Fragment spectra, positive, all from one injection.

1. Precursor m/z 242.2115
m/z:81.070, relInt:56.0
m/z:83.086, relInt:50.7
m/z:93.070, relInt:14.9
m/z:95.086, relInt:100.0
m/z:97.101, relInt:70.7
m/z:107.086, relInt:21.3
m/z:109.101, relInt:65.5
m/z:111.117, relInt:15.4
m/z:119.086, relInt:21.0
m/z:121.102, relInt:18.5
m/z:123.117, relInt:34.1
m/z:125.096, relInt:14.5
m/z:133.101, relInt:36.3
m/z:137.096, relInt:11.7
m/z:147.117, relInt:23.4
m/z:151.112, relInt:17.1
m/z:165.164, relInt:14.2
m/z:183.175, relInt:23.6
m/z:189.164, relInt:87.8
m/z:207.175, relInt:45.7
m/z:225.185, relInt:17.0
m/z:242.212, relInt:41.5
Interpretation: Ion formula C14H28NO2+; adduct and structure open. RT = 9.7 min.
Peak formulas, by exact mass: m/z 242.212 C14H28NO2+ precursor; m/z 225.185 C14H25O2+ loss of NH3; m/z 207.175 C14H23O+ loss of H2O + NH3; m/z 189.164 C14H21+ loss of 2 H2O + NH3; m/z 183.175 C12H23O+ loss of C2H5NO; m/z 165.164 C12H21+ loss of C2H7NO2; m/z 147.117 C11H15+ loss of C3H13NO2; m/z 133.101 C10H13+ loss of C4H15NO2; m/z 125.096 C8H13O+ loss of C6H15NO; m/z 123.117 C9H15+ loss of C5H13NO2; m/z 121.102 C9H13+ loss of C5H15NO2; m/z 119.086 C9H11+ loss of C5H17NO2; m/z 111.117 C8H15+ loss of C6H13NO2; m/z 109.101 C8H13+ loss of C6H15NO2; m/z 107.086 C8H11+ loss of C6H17NO2; m/z 97.101 C7H13+ loss of C7H15NO2; m/z 95.086 C7H11+ loss of C7H17NO2; m/z 93.070 C7H9+ loss of C7H19NO2; m/z 83.086 C6H11+ loss of C8H17NO2; m/z 81.070 C6H9+ loss of C8H19NO2

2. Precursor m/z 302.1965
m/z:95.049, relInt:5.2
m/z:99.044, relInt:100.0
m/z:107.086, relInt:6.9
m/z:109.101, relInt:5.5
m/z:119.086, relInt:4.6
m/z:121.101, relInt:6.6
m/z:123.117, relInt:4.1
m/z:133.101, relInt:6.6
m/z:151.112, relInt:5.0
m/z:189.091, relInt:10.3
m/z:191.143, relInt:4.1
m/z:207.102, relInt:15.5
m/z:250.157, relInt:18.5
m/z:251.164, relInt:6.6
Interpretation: Ion C15H28NO5+, likely [M+NH4]+ of C15H24O5; structure open. RT = 9.7 min.
Peak formulas, by exact mass: m/z 250.157 C15H22O3+•; m/z 207.102 C12H15O3+ loss of C3H13NO2; m/z 191.143 C13H19O+ loss of C2H9NO4; m/z 189.091 C12H13O2+ loss of C3H15NO3; m/z 151.112 C10H15O+ loss of C5H13NO4; m/z 133.101 C10H13+ loss of C5H15NO5; m/z 123.117 C9H15+ loss of C6H13NO5; m/z 121.101 C9H13+ loss of C6H15NO5; m/z 119.086 C9H11+ loss of C6H17NO5; m/z 109.101 C8H13+ loss of C7H15NO5; m/z 107.086 C8H11+ loss of C7H17NO5; m/z 99.044 C5H7O2+; m/z 95.049 C6H7O+

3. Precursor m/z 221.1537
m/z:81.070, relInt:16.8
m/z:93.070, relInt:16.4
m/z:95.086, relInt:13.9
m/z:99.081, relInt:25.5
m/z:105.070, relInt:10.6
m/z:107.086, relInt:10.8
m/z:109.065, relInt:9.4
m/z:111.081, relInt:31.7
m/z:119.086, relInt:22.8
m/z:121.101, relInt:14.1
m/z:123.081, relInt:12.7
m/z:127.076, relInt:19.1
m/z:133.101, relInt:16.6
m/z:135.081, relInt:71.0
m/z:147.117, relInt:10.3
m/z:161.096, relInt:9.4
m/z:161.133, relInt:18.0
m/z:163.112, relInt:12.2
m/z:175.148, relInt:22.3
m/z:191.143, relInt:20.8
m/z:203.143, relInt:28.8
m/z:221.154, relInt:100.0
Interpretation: Ion formula C14H21O2+; adduct and structure open. RT = 9.7 min.
Peak formulas, by exact mass: m/z 221.154 C14H21O2+ precursor; m/z 203.143 C14H19O+ loss of H2O; m/z 191.143 C13H19O+ loss of CH2O; m/z 175.148 C13H19+ loss of CH2O2; m/z 163.112 C11H15O+ loss of C3H6O; m/z 161.133 C12H17+ loss of C2H4O2; m/z 161.096 C11H13O+ loss of C3H8O; m/z 147.117 C11H15+ loss of C3H6O2; m/z 135.081 C9H11O+ loss of C5H10O; m/z 133.101 C10H13+ loss of C4H8O2; m/z 127.076 C7H11O2+ loss of C7H10; m/z 123.081 C8H11O+ loss of C6H10O; m/z 121.101 C9H13+ loss of C5H8O2; m/z 119.086 C9H11+ loss of C5H10O2; m/z 111.081 C7H11O+ loss of C7H10O; m/z 109.065 C7H9O+ loss of C7H12O; m/z 107.086 C8H11+ loss of C6H10O2; m/z 105.070 C8H9+ loss of C6H12O2; m/z 99.081 C6H11O+ loss of C8H10O; m/z 95.086 C7H11+ loss of C7H10O2; m/z 93.070 C7H9+ loss of C7H12O2; m/z 81.070 C6H9+ loss of C8H12O2

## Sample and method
Source given for the study: Ocean Environmental Samples
Acquired on: Q Exactive
Method: Q Exactive
Data set: 220420 EcoHABMBARI0421 EnvMetabOrbi
Tags: Ocean
